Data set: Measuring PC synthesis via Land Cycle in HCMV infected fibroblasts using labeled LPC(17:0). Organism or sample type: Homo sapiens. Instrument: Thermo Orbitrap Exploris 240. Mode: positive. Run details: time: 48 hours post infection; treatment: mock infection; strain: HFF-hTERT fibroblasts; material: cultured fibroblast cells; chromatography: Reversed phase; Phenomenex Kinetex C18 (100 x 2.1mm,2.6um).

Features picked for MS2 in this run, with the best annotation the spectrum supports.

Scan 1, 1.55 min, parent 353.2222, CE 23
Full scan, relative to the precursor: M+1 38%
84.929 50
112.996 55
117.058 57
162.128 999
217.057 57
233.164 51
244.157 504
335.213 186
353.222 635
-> Ion formula C22H29N2O2+; adduct and structure open. Estimated probability 1.00.
Fragment ions: m/z 353.222 C22H29N2O2+ precursor; m/z 244.157 C15H20N2O+•; m/z 233.164 C14H21N2O+ (loss of C8H8O); m/z 162.128 C11H16N+ (loss of C11H13NO2)

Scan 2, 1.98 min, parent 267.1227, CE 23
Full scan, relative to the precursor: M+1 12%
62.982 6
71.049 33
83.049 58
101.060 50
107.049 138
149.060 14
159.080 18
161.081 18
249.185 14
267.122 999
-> Ion formula C14H19O5+; adduct and structure open. Estimated probability 0.99.
Fragment ions: m/z 267.122 C14H19O5+ precursor; m/z 161.081 C7H13O4+ (loss of C7H6O); m/z 159.080 C11H11O+ (loss of C3H8O4); m/z 149.060 C9H9O2+ (loss of C5H10O3); m/z 107.049 C7H7O+ (loss of C7H12O4); m/z 101.060 C5H9O2+ (loss of C9H10O3); m/z 83.049 C5H7O+ (loss of C9H12O4); m/z 71.049 C4H7O+ (loss of C10H12O4)

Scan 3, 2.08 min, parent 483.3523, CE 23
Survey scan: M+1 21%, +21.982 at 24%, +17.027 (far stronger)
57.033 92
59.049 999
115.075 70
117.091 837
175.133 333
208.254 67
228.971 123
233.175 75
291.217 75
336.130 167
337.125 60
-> Tentative: PPG (8) (C24H50O9, [M+H]+), CC(O)COC(C)COC(C)COC(C)COC(C)COC(C)COC(C)COC(C)CO, or a close isomer.
Fragment ions: m/z 233.175 C12H25O4+; m/z 175.133 C9H19O3+; m/z 117.091 C6H13O2+; m/z 115.075 C6H11O2+; m/z 59.049 C3H7O+; m/z 57.033 C3H5O+

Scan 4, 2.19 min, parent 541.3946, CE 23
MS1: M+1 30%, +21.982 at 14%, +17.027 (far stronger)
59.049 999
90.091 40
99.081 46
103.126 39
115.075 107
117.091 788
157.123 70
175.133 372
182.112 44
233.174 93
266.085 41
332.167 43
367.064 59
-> [M+H]+, C27H56O10, CC(O)COC(C)COC(C)COC(C)COC(C)COC(C)COC(C)COC(C)COC(C)CO, PPG (9) [level 2].
Fragment ions: m/z 233.174 C12H25O4+; m/z 175.133 C9H19O3+; m/z 117.091 C6H13O2+; m/z 115.075 C6H11O2+; m/z 99.081 C6H11O+; m/z 59.049 C3H7O+

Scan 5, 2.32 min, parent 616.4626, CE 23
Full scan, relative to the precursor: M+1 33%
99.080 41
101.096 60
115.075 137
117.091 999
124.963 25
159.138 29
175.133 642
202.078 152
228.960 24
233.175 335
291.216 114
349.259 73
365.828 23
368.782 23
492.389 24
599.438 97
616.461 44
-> PPG (10), CC(O)COC(C)COC(C)COC(C)COC(C)COC(C)COC(C)COC(C)COC(C)COC(C)CO or a close isomer (C30H62O11, [M+NH4]+). Estimated probability 0.93.
Fragment ions: m/z 616.461 C30H66NO11+ precursor; m/z 599.438 C30H63O11+ (loss of NH3); m/z 291.216 C15H31O5+; m/z 233.175 C12H25O4+; m/z 175.133 C9H19O3+; m/z 117.091 C6H13O2+; m/z 115.075 C6H11O2+; m/z 101.096 C6H13O+; m/z 99.080 C6H11O+
Structure candidates for C30H62O11 [M+NH4]+, most likely first: PPG (10), CC(O)COC(C)COC(C)COC(C)COC(C)COC(C)COC(C)COC(C)COC(C)COC(C)CO, p=0.47; CC(O)COC(C)COC(C)COC(C)COC(C)COCC(C)OCC(C)OCC(C)OCC(C)OCC(C)O, p=0.10; none of these, p=0.43

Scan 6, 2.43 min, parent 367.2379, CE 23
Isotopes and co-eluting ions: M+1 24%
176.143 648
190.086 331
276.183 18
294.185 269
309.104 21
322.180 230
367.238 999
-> C23H30N2O2, seen as [M+H]+. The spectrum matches 2-Benzyl-2-dimethylamino-1-(4-morpholinophenyl)-1-butanone, N1(c2ccc(C(=O)C(CC)(Cc3ccccc3)N(C)C)cc2)CCOCC1 (MSI level 2).
Fragment ions: m/z 367.238 C23H31N2O2+ precursor; m/z 322.180 C21H24NO2+ (loss of C2H7N); m/z 294.185 C20H24NO+ (loss of C3H7NO); m/z 190.086 C11H12NO2+ (loss of C12H19N); m/z 176.143 C12H18N+ (loss of C11H13NO2)

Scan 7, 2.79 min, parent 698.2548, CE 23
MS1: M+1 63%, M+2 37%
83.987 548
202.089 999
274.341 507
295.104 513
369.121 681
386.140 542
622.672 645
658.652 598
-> Not annotated.

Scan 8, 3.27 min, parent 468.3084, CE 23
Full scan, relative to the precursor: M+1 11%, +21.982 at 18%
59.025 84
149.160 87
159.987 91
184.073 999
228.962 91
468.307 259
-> Ion formula C22H47NO7P+; adduct and structure open. Estimated probability 1.00.
Fragment ions: m/z 468.307 C22H47NO7P+ precursor; m/z 184.073 C5H15NO4P+

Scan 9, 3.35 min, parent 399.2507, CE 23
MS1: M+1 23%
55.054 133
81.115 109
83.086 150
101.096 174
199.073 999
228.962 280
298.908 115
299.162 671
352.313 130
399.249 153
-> Level 3: C18H39O7P | [M+H]+ | Tri(butoxyethyl)phosphate or isomer | CCCCOCCOP(=O)(OCCOCCCC)OCCOCCCC.
Fragment ions: m/z 399.249 C18H40O7P+ precursor; m/z 299.162 C12H28O6P+ (loss of C6H12O); m/z 199.073 C6H16O5P+; m/z 101.096 C6H13O+; m/z 83.086 C6H11+; m/z 55.054 C4H7+

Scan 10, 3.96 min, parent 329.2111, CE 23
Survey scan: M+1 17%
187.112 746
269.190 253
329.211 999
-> Ion formula C21H29O3+; adduct and structure open. Class: Prenol lipids. Estimated probability 1.00.
Fragment ions: m/z 329.211 C21H29O3+ precursor; m/z 269.190 C19H25O+ (loss of C2H4O2); m/z 187.112 C13H15O+ (loss of C8H14O2)

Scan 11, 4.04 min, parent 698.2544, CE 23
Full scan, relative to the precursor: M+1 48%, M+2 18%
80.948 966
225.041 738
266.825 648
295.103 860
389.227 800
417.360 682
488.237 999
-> Unassigned.

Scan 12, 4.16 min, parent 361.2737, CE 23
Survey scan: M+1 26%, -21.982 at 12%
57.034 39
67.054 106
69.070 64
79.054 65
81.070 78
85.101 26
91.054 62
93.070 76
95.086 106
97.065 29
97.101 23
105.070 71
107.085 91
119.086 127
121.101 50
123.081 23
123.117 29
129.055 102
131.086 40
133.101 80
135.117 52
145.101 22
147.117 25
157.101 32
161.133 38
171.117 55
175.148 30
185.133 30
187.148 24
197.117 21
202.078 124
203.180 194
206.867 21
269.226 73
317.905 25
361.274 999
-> Ion formula C23H37O3+; adduct and structure open. Estimated probability 1.00.
Fragment ions: m/z 361.274 C23H37O3+ precursor; m/z 269.226 C20H29+ (loss of C3H8O3); m/z 203.180 C15H23+ (loss of C8H14O3); m/z 197.117 C11H17O3+ (loss of C12H20); m/z 187.148 C14H19+ (loss of C9H18O3); m/z 185.133 C14H17+ (loss of C9H20O3); m/z 175.148 C13H19+ (loss of C10H18O3); m/z 171.117 C13H15+ (loss of C10H22O3); m/z 161.133 C12H17+; m/z 157.101 C12H13+; m/z 147.117 C11H15+; m/z 145.101 C11H13+; m/z 135.117 C10H15+; m/z 133.101 C10H13+; m/z 131.086 C10H11+; m/z 129.055 C6H9O3+; m/z 123.117 C9H15+; m/z 123.081 C8H11O+; m/z 121.101 C9H13+; m/z 119.086 C9H11+; m/z 107.085 C8H11+; m/z 105.070 C8H9+; m/z 97.101 C7H13+; m/z 97.065 C6H9O+; m/z 95.086 C7H11+; m/z 93.070 C7H9+; m/z 91.054 C7H7+; m/z 85.101 C6H13+; m/z 81.070 C6H9+; m/z 79.054 C6H7+; m/z 69.070 C5H9+; m/z 67.054 C5H7+; m/z 57.034 C3H5O+

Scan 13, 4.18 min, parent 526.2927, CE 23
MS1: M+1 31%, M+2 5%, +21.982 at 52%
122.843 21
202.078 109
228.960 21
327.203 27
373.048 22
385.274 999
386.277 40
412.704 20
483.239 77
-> Lipid: LPE 22:6 (C27H44NO7P, [M+H]+).
Fragment ions: m/z 385.274 C25H37O3+ (loss of C2H8NO4P)

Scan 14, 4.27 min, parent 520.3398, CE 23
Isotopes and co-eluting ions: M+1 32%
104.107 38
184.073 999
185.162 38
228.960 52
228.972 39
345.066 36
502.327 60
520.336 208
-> lysophosphatidylcholine; LPC 18:2; C26H50NO7P; [M+H]+.
Fragment ions: m/z 520.336 C26H51NO7P+ precursor; m/z 184.073 C5H15NO4P+

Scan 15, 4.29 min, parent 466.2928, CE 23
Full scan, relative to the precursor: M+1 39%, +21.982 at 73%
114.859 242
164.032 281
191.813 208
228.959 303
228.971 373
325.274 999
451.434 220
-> Lipid: LPE 17:1 (C22H44NO7P, [M+H]+).
Fragment ions: m/z 325.274 C20H37O3+ (loss of C2H8NO4P)

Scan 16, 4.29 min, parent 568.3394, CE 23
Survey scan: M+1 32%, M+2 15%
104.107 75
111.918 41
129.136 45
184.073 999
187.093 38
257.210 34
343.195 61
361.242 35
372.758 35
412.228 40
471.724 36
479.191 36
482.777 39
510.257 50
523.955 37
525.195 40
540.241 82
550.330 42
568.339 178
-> LPC 22:6, C30H50NO7P, [M+H]+; lysophosphatidylcholine by its class-specific fragments.
Fragment ions: m/z 568.339 C30H51NO7P+ precursor; m/z 550.330 C30H49NO6P+ (loss of H2O); m/z 184.073 C5H15NO4P+; m/z 104.107 C5H14NO+

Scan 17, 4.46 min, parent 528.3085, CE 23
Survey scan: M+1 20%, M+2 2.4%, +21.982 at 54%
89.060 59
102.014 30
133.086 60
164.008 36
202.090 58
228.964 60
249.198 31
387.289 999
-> lysophosphatidylethanolamine; LPE 22:5; C27H46NO7P; [M+H]+.
Fragment ions: m/z 387.289 C25H39O3+ (loss of C2H8NO4P)

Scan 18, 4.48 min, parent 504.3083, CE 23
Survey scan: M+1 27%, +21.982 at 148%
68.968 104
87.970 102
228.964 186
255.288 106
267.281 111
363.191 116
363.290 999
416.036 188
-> [M+H]+ of LPE 20:3, C25H46NO7P (rule-based lipid annotation). The chain is known only by its carbons and double bonds.
Fragment ions: m/z 363.290 C23H39O3+ (loss of C2H8NO4P)
